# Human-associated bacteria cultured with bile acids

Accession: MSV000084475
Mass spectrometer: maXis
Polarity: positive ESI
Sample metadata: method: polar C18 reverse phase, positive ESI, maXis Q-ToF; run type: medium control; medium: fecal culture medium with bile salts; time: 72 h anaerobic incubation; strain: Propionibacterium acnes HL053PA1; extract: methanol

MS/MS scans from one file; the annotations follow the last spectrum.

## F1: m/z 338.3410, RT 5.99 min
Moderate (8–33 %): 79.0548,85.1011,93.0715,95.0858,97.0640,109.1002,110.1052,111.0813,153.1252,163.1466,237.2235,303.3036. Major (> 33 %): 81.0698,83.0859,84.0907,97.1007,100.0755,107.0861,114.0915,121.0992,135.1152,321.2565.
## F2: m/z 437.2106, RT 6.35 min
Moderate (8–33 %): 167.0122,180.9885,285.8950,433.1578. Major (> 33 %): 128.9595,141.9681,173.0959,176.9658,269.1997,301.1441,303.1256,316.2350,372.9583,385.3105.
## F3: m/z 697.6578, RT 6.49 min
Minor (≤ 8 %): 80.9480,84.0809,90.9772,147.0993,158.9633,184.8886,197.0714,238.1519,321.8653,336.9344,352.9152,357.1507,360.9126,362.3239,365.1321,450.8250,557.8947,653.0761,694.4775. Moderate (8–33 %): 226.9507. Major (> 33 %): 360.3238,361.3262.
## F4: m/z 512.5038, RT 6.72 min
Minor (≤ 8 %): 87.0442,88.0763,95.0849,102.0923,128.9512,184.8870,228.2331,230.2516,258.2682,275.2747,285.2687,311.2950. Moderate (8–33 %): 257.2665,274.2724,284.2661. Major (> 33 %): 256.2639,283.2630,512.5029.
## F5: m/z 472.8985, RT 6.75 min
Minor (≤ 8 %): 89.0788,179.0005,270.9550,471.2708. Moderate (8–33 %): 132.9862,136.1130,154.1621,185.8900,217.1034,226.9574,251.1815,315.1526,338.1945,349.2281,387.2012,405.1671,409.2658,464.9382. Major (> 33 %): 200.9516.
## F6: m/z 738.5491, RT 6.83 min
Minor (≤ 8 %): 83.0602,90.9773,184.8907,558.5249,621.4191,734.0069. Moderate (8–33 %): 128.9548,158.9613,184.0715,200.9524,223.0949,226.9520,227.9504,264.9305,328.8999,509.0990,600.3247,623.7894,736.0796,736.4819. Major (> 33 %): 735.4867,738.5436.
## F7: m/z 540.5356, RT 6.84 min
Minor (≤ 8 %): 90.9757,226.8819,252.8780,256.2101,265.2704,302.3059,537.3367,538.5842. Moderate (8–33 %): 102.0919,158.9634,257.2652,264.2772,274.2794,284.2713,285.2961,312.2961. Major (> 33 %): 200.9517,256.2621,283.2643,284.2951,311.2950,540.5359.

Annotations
F1 (338.3410): Ion formula C22H44NO+; adduct and structure open.
Peak assignments: 79.0548: C6H7+; 81.0698: C6H9+; 83.0859: C6H11+; 85.1011: C6H13+; 95.0858: C7H11+; 97.0640: C6H9O+; 97.1007: C7H13+; 100.0755: C5H10NO+; 107.0861: C8H11+; 109.1002: C8H13+; 111.0813: C7H11O+; 114.0915: C6H12NO+; 303.3036: C22H39+ (loss of H2O + NH3)
F2 (437.2106): Unassigned.
F3 (697.6578): Ion formula C44H86N2NaO2+; adduct and structure open.
Peak assignments: 360.3238: C22H43NNaO+
F4 (512.5038): Ion formula C32H66NO3+; adduct and structure open.
Peak assignments: 88.0763: C4H10NO+; 228.2331: C14H30NO+; 256.2639: C16H34NO+; 274.2724: C16H36NO2+; 283.2630: C18H35O2+; 311.2950: C20H39O2+; 512.5029: C32H66NO3+ (precursor)
F5 (472.8985): No confident match or formula.
F6 (738.5491): Unknown.
F7 (540.5356): Ion formula C34H70NO3+; adduct and structure open.
Peak assignments: 102.0919: C5H12NO+; 256.2621: C16H34NO+; 283.2643: C18H35O2+; 284.2951: C18H38NO+; 302.3059: C18H40NO2+; 311.2950: C20H39O2+; 540.5359: C34H70NO3+ (precursor)
